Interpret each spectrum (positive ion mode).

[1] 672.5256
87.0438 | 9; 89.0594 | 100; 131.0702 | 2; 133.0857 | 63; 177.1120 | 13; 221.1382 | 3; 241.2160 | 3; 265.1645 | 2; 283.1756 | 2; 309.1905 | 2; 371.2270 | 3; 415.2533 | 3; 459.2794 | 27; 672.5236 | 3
Likely formula C34H70O11 ([M+NH4]+, ion C34H74NO11+). Likely class: Organooxygen compounds. Confidence 0.93. Eluted at 655 s.
Assigned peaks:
  87.0438: C4H7O2+
  89.0594: C4H9O2+
  177.1120: C8H17O4+
  459.2794: C20H43O11+
  672.5236: C34H74NO11+ precursor
Ranked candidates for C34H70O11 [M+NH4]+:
  0.28 CCCCCCCCCCCCCCOCCOCCOCCOCCOCCOCCOCCOCCOCCOCCO
  0.05 CCCCCCCCCCCCC(C)OCCOCCOCCOCCOCCOCCOCCOCCOCCOCCO (in silico)
  0.67 not listed

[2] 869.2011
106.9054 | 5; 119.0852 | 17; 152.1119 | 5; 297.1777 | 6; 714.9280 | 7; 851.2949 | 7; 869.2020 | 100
Not annotated. Eluted at 655 s.

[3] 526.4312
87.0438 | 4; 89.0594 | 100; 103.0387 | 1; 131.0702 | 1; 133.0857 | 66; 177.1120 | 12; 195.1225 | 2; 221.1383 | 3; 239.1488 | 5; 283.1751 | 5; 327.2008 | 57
Likely formula C27H56O8 ([M+NH4]+, ion C27H60NO8+). Likely class: Organooxygen compounds. Confidence 0.99. Eluted at 657 s.
Assigned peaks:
  87.0438: C4H7O2+
  239.1488: C10H23O6+
  283.1751: C12H27O7+
  327.2008: C14H31O8+
Ranked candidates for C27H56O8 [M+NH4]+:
  0.19 CCCCCCCCCCCCCOCCOCCOCCOCCOCCOCCOCCO
  0.10 CCCCCCCCCCCC(C)OCCOCCOCCOCCOCCOCCOCCO (in silico)
  0.71 not listed

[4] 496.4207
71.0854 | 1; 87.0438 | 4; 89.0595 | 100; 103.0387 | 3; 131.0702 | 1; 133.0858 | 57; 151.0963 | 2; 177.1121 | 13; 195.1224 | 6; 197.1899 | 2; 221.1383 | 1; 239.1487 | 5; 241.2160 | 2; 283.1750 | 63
Likely formula C26H54O7 ([M+NH4]+, ion C26H58NO7+). Likely class: Organooxygen compounds. Confidence 0.92. Eluted at 658 s.
Assigned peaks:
  87.0438: C4H7O2+
  195.1224: C8H19O5+
  239.1487: C10H23O6+
  283.1750: C12H27O7+
Ranked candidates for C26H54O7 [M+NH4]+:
  0.30 3,6,9,12,15,18-Hexaoxadotriacontan-1-ol, CCCCCCCCCCCCCCOCCOCCOCCOCCOCCOCCO
  0.07 CCCCCCCCCCCCC(C)OCCOCCOCCOCCOCCOCCO (in silico)
  0.63 not listed

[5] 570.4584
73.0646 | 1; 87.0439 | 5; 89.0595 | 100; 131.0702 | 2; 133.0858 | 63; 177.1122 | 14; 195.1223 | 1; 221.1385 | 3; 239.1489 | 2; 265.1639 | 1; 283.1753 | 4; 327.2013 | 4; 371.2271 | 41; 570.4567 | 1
Likely formula C29H60O9 ([M+NH4]+, ion C29H64NO9+). Likely class: Organooxygen compounds. Confidence 0.96. Eluted at 658 s.
Assigned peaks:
  87.0439: C4H7O2+
  89.0595: C4H9O2+
  177.1122: C8H17O4+
  371.2271: C16H35O9+
  570.4567: C29H64NO9+ precursor
Ranked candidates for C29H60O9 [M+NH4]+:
  0.26 CCCCCCCCCCCC(C)OCCOCCOCCOCCOCCOCCOCCOCCO
  0.14 CCCCCCCCCCCCCOCCOCCOCCOCCOCCOCCOCCOCCO
  0.04 CCCCCCCCCCC(CC)OCCOCCOCCOCCOCCOCCOCCOCCO (in silico)
  0.03 CCCCCCC(CCCCCC)OCCOCCOCCOCCOCCOCCOCCOCCO (in silico)
  0.53 not listed

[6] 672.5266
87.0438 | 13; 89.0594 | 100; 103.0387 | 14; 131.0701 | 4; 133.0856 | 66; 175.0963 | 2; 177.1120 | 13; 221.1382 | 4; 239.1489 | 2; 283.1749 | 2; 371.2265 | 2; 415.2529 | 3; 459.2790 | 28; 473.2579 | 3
Likely formula C34H70O11 ([M+NH4]+, ion C34H74NO11+). Likely class: Organooxygen compounds. Confidence 0.93. Eluted at 661 s.
Assigned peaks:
  87.0438: C4H7O2+
  89.0594: C4H9O2+
  103.0387: C4H7O3+
  177.1120: C8H17O4+
  221.1382: C10H21O5+
  459.2790: C20H43O11+
Ranked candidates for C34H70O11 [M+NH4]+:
  0.28 CCCCCCCCCCCCCCOCCOCCOCCOCCOCCOCCOCCOCCOCCOCCO
  0.05 CCCCCCCCCCCCC(C)OCCOCCOCCOCCOCCOCCOCCOCCOCCOCCO (in silico)
  0.67 not listed

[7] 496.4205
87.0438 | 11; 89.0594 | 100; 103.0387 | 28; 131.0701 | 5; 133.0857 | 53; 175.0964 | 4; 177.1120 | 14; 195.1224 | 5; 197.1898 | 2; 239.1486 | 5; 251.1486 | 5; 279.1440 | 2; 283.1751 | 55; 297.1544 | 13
Likely formula C26H54O7 ([M+NH4]+, ion C26H58NO7+). Likely class: Organooxygen compounds. Confidence 0.90. Eluted at 662 s.
Assigned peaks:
  87.0438: C4H7O2+
  103.0387: C4H7O3+
  131.0701: C6H11O3+
  175.0964: C8H15O4+
  195.1224: C8H19O5+
  239.1486: C10H23O6+
  251.1486: C11H23O6+
  283.1751: C12H27O7+
Ranked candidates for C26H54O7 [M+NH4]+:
  0.30 3,6,9,12,15,18-Hexaoxadotriacontan-1-ol, CCCCCCCCCCCCCCOCCOCCOCCOCCOCCOCCO
  0.07 CCCCCCCCCCCCC(C)OCCOCCOCCOCCOCCOCCO (in silico)
  0.63 not listed

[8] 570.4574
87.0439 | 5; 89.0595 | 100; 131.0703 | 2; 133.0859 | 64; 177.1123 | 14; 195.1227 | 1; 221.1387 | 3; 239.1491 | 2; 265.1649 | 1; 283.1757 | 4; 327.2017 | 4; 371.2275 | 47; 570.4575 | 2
Likely formula C29H60O9 ([M+NH4]+, ion C29H64NO9+). Likely class: Organooxygen compounds. Confidence 0.96. Eluted at 662 s.
Assigned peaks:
  87.0439: C4H7O2+
  89.0595: C4H9O2+
  177.1123: C8H17O4+
  327.2017: C14H31O8+
  371.2275: C16H35O9+
  570.4575: C29H64NO9+ precursor
Ranked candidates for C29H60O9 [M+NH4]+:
  0.26 CCCCCCCCCCCC(C)OCCOCCOCCOCCOCCOCCOCCOCCO
  0.14 CCCCCCCCCCCCCOCCOCCOCCOCCOCCOCCOCCOCCO
  0.04 CCCCCCCCCCC(CC)OCCOCCOCCOCCOCCOCCOCCOCCO (in silico)
  0.03 CCCCCCC(CCCCCC)OCCOCCOCCOCCOCCOCCOCCOCCO (in silico)
  0.53 not listed

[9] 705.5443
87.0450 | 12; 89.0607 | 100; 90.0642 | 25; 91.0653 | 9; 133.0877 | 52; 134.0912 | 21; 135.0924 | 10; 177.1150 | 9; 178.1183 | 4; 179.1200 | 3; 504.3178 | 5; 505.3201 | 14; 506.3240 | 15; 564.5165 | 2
No annotation. Eluted at 663 s.

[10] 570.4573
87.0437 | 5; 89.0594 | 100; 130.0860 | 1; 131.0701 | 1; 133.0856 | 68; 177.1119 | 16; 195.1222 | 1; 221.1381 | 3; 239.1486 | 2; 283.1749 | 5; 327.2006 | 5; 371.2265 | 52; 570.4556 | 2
Likely formula C29H60O9 ([M+NH4]+, ion C29H64NO9+). Likely class: Organooxygen compounds. Confidence 0.96. Eluted at 666 s.
Assigned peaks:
  87.0437: C4H7O2+
  89.0594: C4H9O2+
  177.1119: C8H17O4+
  283.1749: C12H27O7+
  327.2006: C14H31O8+
  371.2265: C16H35O9+
  570.4556: C29H64NO9+ precursor
Ranked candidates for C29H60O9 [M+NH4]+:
  0.26 CCCCCCCCCCCC(C)OCCOCCOCCOCCOCCOCCOCCOCCO
  0.14 CCCCCCCCCCCCCOCCOCCOCCOCCOCCOCCOCCOCCO
  0.04 CCCCCCCCCCC(CC)OCCOCCOCCOCCOCCOCCOCCOCCO (in silico)
  0.03 CCCCCCC(CCCCCC)OCCOCCOCCOCCOCCOCCOCCOCCO (in silico)
  0.53 not listed

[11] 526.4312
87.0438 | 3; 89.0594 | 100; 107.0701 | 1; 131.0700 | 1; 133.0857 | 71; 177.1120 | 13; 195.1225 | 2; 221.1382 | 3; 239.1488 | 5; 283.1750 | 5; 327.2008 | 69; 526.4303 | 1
Likely formula C27H56O8 ([M+NH4]+, ion C27H60NO8+). Likely class: Organooxygen compounds. Confidence 0.99. Eluted at 667 s.
Assigned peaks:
  239.1488: C10H23O6+
  283.1750: C12H27O7+
  327.2008: C14H31O8+
  526.4303: C27H60NO8+ precursor
Ranked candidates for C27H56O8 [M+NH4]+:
  0.19 CCCCCCCCCCCCCOCCOCCOCCOCCOCCOCCOCCO
  0.10 CCCCCCCCCCCC(C)OCCOCCOCCOCCOCCOCCOCCO (in silico)
  0.71 not listed

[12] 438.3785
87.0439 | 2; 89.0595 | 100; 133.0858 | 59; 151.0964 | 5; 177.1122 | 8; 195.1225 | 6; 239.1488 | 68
Likely formula C23H48O6 ([M+NH4]+, ion C23H52NO6+). Likely class: Organooxygen compounds. Confidence 0.90. Eluted at 667 s.
Assigned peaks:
  151.0964: C6H15O4+
  195.1225: C8H19O5+
  239.1488: C10H23O6+
Ranked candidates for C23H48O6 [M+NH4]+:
  0.13 2-[2-[2-[2-(2-tridecoxyethoxy)ethoxy]ethoxy]ethoxy]ethanol, CCCCCCCCCCCCCOCCOCCOCCOCCOCCO
  0.08 CCCCCCCCCCCC(C)OCCOCCOCCOCCOCCO (in silico)
  0.03 CCCCCCCC(CCCCC)OCCOCCOCCOCCOCCO
  0.76 not listed

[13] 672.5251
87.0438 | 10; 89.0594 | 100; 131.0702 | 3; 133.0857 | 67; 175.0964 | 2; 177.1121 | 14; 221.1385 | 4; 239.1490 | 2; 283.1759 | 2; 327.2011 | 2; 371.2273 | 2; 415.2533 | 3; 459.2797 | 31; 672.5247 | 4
Likely formula C34H70O11 ([M+NH4]+, ion C34H74NO11+). Likely class: Organooxygen compounds. Confidence 0.93. Eluted at 669 s.
Assigned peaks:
  87.0438: C4H7O2+
  89.0594: C4H9O2+
  177.1121: C8H17O4+
  459.2797: C20H43O11+
  672.5247: C34H74NO11+ precursor
Ranked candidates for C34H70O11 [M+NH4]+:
  0.28 CCCCCCCCCCCCCCOCCOCCOCCOCCOCCOCCOCCOCCOCCOCCO
  0.05 CCCCCCCCCCCCC(C)OCCOCCOCCOCCOCCOCCOCCOCCOCCOCCO (in silico)
  0.67 not listed

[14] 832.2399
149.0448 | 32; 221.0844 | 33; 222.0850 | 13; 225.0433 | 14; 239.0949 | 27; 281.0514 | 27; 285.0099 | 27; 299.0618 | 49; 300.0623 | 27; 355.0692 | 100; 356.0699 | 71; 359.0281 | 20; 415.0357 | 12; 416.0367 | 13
Not annotated. Eluted at 669 s.

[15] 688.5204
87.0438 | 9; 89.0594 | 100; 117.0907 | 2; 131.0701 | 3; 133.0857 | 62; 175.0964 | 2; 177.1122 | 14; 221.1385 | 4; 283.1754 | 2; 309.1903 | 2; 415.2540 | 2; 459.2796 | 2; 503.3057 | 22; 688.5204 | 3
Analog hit: Polidocanol | CCCCCCCCCCCCOCCOCCOCCOCCOCCOCCOCCOCCOCCO | [M+NH4]+ | delta +88.0524 | +C4H8O2. Ion C34H74NO12+, neutral C34H70O12. The link is tentative. Eluted at 673 s.
Assigned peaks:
  87.0438: C4H7O2+
  89.0594: C4H9O2+
  117.0907: C6H13O2+
  131.0701: C6H11O3+
  175.0964: C8H15O4+
  177.1122: C8H17O4+
  221.1385: C10H21O5+
  283.1754: C12H27O7+
  309.1903: C14H29O7+
  415.2540: C18H39O10+
  459.2796: C20H43O11+
  503.3057: C22H47O12+
  688.5204: C34H74NO12+ precursor

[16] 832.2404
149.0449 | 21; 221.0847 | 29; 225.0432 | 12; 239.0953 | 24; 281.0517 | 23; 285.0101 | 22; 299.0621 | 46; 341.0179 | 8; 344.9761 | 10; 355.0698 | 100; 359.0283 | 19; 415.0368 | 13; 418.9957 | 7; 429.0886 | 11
Not annotated. Eluted at 674 s.

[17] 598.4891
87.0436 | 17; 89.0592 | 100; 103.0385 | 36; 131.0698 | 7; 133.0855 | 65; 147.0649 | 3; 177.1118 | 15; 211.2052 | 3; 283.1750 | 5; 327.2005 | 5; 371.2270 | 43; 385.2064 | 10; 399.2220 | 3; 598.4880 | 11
Likely formula C31H64O9 ([M+NH4]+, ion C31H68NO9+). Confidence 0.91. Eluted at 677 s.
Assigned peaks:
  87.0436: C4H7O2+
  103.0385: C4H7O3+
  131.0698: C6H11O3+
  283.1750: C12H27O7+
  327.2005: C14H31O8+
  371.2270: C16H35O9+
  598.4880: C31H68NO9+ precursor
Ranked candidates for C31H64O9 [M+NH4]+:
  0.26 CCCCCCCCCCCCCCCOCCOCCOCCOCCOCCOCCOCCOCCO
  0.05 CCCCCCCCCCCCCC(C)OCCOCCOCCOCCOCCOCCOCCOCCO (in silico)
  0.04 CC(C)CCCC(C)CCCC(C)CCOCCOCCOCCOCCOCCOCCOCCOCCO
  0.65 not listed

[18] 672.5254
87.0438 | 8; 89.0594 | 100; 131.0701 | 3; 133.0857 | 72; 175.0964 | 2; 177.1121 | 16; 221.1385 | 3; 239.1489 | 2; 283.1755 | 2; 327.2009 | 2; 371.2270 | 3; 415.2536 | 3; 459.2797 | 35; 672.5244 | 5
Likely formula C34H70O11 ([M+NH4]+, ion C34H74NO11+). Likely class: Organooxygen compounds. Confidence 0.93. Eluted at 679 s.
Assigned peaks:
  87.0438: C4H7O2+
  89.0594: C4H9O2+
  177.1121: C8H17O4+
  459.2797: C20H43O11+
  672.5244: C34H74NO11+ precursor
Ranked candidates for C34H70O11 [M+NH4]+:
  0.28 CCCCCCCCCCCCCCOCCOCCOCCOCCOCCOCCOCCOCCOCCOCCO
  0.05 CCCCCCCCCCCCC(C)OCCOCCOCCOCCOCCOCCOCCOCCOCCOCCO (in silico)
  0.67 not listed

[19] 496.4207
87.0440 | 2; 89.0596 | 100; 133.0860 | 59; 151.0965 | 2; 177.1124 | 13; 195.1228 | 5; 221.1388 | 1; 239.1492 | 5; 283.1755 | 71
Likely formula C26H54O7 ([M+NH4]+, ion C26H58NO7+). Likely class: Organooxygen compounds. Confidence 0.92. Eluted at 679 s.
Assigned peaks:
  195.1228: C8H19O5+
  239.1492: C10H23O6+
Ranked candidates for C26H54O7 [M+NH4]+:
  0.30 3,6,9,12,15,18-Hexaoxadotriacontan-1-ol, CCCCCCCCCCCCCCOCCOCCOCCOCCOCCOCCO
  0.07 CCCCCCCCCCCCC(C)OCCOCCOCCOCCOCCOCCO (in silico)
  0.63 not listed

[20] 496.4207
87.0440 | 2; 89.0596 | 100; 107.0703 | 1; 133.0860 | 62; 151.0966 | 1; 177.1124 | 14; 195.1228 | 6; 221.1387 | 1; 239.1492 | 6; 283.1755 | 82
Likely formula C26H54O7 ([M+NH4]+, ion C26H58NO7+). Likely class: Organooxygen compounds. Confidence 0.92. Eluted at 683 s.
Assigned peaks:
  195.1228: C8H19O5+
  239.1492: C10H23O6+
Ranked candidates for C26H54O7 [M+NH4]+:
  0.30 3,6,9,12,15,18-Hexaoxadotriacontan-1-ol, CCCCCCCCCCCCCCOCCOCCOCCOCCOCCOCCO
  0.07 CCCCCCCCCCCCC(C)OCCOCCOCCOCCOCCOCCO (in silico)
  0.63 not listed

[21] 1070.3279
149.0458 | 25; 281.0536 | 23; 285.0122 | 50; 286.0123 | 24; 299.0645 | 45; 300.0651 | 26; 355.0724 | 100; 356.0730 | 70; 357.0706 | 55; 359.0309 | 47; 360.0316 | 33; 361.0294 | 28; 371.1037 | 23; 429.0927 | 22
No annotation. Eluted at 683 s.

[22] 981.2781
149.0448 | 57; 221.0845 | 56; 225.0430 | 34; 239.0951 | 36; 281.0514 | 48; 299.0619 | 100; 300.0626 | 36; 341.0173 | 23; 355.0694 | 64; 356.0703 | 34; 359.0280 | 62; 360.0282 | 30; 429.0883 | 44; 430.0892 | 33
Not annotated. Eluted at 685 s.

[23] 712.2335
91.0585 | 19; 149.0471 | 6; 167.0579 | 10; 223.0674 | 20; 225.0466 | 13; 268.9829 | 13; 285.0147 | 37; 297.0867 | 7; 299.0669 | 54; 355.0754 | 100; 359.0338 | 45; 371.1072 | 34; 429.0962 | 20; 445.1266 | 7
No confident match or formula. Eluted at 685 s.

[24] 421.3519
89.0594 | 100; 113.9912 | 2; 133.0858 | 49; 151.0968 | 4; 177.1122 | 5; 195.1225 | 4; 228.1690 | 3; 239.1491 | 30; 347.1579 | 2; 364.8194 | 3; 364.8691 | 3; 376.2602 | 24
Likely formula C23H48O6 ([M+H]+, ion C23H49O6+). Likely class: Organooxygen compounds. Confidence 0.98. Eluted at 686 s.
Assigned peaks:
  151.0968: C6H15O4+
  195.1225: C8H19O5+
  239.1491: C10H23O6+
Ranked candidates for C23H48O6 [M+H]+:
  0.16 2-[2-[2-[2-(2-tridecoxyethoxy)ethoxy]ethoxy]ethoxy]ethanol, CCCCCCCCCCCCCOCCOCCOCCOCCOCCO
  0.08 CCCCCCCCCCCC(C)OCCOCCOCCOCCOCCO (in silico)
  0.76 not listed

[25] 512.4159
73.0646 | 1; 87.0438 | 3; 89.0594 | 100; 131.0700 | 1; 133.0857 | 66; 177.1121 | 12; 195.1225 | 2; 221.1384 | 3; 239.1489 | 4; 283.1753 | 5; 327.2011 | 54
Likely formula C26H54O8 ([M+NH4]+, ion C26H58NO8+). Likely class: Organooxygen compounds. Confidence 0.96. Eluted at 688 s.
Assigned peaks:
  89.0594: C4H9O2+
  177.1121: C8H17O4+
  239.1489: C10H23O6+
  283.1753: C12H27O7+
  327.2011: C14H31O8+
Ranked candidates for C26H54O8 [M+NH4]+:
  0.30 Dodecylheptaglycol, CCCCCCCCCCCCOCCOCCOCCOCCOCCOCCOCCO
  0.05 CCCCCCCCCCC(C)OCCOCCOCCOCCOCCOCCOCCO (in silico)
  0.65 not listed

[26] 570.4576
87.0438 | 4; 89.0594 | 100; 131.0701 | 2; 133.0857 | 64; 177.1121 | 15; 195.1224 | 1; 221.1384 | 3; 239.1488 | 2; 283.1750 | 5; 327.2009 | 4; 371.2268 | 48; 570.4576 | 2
Likely formula C29H60O9 ([M+NH4]+, ion C29H64NO9+). Likely class: Organooxygen compounds. Confidence 0.96. Eluted at 688 s.
Assigned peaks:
  87.0438: C4H7O2+
  89.0594: C4H9O2+
  177.1121: C8H17O4+
  283.1750: C12H27O7+
  327.2009: C14H31O8+
  371.2268: C16H35O9+
  570.4576: C29H64NO9+ precursor
Ranked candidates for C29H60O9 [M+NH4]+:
  0.26 CCCCCCCCCCCC(C)OCCOCCOCCOCCOCCOCCOCCOCCO
  0.14 CCCCCCCCCCCCCOCCOCCOCCOCCOCCOCCOCCOCCO
  0.04 CCCCCCCCCCC(CC)OCCOCCOCCOCCOCCOCCOCCOCCO (in silico)
  0.03 CCCCCCC(CCCCCC)OCCOCCOCCOCCOCCOCCOCCOCCO (in silico)
  0.53 not listed

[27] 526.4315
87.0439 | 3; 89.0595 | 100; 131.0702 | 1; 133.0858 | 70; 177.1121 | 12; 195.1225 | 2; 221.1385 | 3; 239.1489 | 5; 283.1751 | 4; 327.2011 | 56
Likely formula C27H56O8 ([M+NH4]+, ion C27H60NO8+). Likely class: Organooxygen compounds. Confidence 0.99. Eluted at 688 s.
Assigned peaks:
  239.1489: C10H23O6+
  283.1751: C12H27O7+
  327.2011: C14H31O8+
Ranked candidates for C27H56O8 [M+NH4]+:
  0.19 CCCCCCCCCCCCCOCCOCCOCCOCCOCCOCCOCCO
  0.10 CCCCCCCCCCCC(C)OCCOCCOCCOCCOCCOCCOCCO (in silico)
  0.71 not listed

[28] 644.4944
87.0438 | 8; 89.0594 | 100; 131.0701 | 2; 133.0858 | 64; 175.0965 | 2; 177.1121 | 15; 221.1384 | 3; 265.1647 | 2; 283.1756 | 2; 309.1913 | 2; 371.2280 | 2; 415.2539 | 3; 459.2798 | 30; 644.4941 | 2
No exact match. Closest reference: Polidocanol, CCCCCCCCCCCCOCCOCCOCCOCCOCCOCCOCCOCCOCCO ([M+NH4]+ 600.4681), shifted by +44.0262 (+C2H4O). Likely C32H66O11, observed as [M+NH4]+. The scaffold is a hypothesis. Eluted at 689 s.
Assigned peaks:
  87.0438: C4H7O2+
  89.0594: C4H9O2+
  131.0701: C6H11O3+
  175.0965: C8H15O4+
  177.1121: C8H17O4+
  221.1384: C10H21O5+
  265.1647: C12H25O6+
  415.2539: C18H39O10+
  459.2798: C20H43O11+
  644.4941: C32H70NO11+ precursor

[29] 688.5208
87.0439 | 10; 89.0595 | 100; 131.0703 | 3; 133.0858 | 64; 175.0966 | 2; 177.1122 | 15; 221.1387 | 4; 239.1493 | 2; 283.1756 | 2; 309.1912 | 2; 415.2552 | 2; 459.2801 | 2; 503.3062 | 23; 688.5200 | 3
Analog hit: Polidocanol | CCCCCCCCCCCCOCCOCCOCCOCCOCCOCCOCCOCCOCCO | [M+NH4]+ | delta +88.0524 | +C4H8O2. Formula C34H70O12, [M+NH4]+. Treat the relationship as a lead only. Eluted at 692 s.
Assigned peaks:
  87.0439: C4H7O2+
  89.0595: C4H9O2+
  131.0703: C6H11O3+
  175.0966: C8H15O4+
  177.1122: C8H17O4+
  221.1387: C10H21O5+
  239.1493: C10H23O6+
  459.2801: C20H43O11+
  503.3062: C22H47O12+
  688.5200: C34H74NO12+ precursor

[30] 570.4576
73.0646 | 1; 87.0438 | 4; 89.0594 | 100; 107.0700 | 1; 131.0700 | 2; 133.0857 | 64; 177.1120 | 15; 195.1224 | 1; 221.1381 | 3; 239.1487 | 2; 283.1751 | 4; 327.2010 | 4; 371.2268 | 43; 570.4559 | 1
Likely formula C29H60O9 ([M+NH4]+, ion C29H64NO9+). Likely class: Organooxygen compounds. Confidence 0.96. Eluted at 694 s.
Assigned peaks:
  87.0438: C4H7O2+
  89.0594: C4H9O2+
  177.1120: C8H17O4+
  283.1751: C12H27O7+
  327.2010: C14H31O8+
  371.2268: C16H35O9+
  570.4559: C29H64NO9+ precursor
Ranked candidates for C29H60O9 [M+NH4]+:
  0.26 CCCCCCCCCCCC(C)OCCOCCOCCOCCOCCOCCOCCOCCO
  0.14 CCCCCCCCCCCCCOCCOCCOCCOCCOCCOCCOCCOCCO
  0.04 CCCCCCCCCCC(CC)OCCOCCOCCOCCOCCOCCOCCOCCO (in silico)
  0.03 CCCCCCC(CCCCCC)OCCOCCOCCOCCOCCOCCOCCOCCO (in silico)
  0.53 not listed

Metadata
MS platform: Orbitrap ID-X
Preparation in this study: Culture extracts made by butanol extraction, XAD resin adsorption or methanol pellet extraction; non-targeted LC-MS/MS on an Orbitrap ID-X.
Study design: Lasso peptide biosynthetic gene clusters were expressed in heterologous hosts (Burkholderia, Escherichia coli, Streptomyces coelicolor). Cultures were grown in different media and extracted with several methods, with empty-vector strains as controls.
Run details: run type: standard; method: Orbitrap ID-X LC-MS/MS
Project: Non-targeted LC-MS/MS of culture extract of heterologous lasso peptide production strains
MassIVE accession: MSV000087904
